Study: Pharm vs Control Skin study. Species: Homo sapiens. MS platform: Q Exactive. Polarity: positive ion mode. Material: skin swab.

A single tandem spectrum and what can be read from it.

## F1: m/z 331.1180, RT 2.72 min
151.0756  100 "C9H11O2+"
137.0599  95 "C8H9O2+"
209.1170  70
331.1181  60 "C18H19O6+ (precursor)"
151.0393  51 "C8H7O3+"
227.1070  38 "C15H15O2+"
207.0653  33 "C11H11O4+"
189.0907  33 "C12H13O2+"
287.1282  30 "C17H19O4+ (CO2 lost)"
255.1018  29 "C16H15O3+ (C2H4O3 lost)"
149.0600  29 "C9H9O2+"
253.0871  27 "C16H13O3+ (C2H6O3 lost)"
161.0597  25 "C10H9O2+"
163.0759  23 "C10H11O2+"
Annotation: Composition C18H19O6+; not identified further.
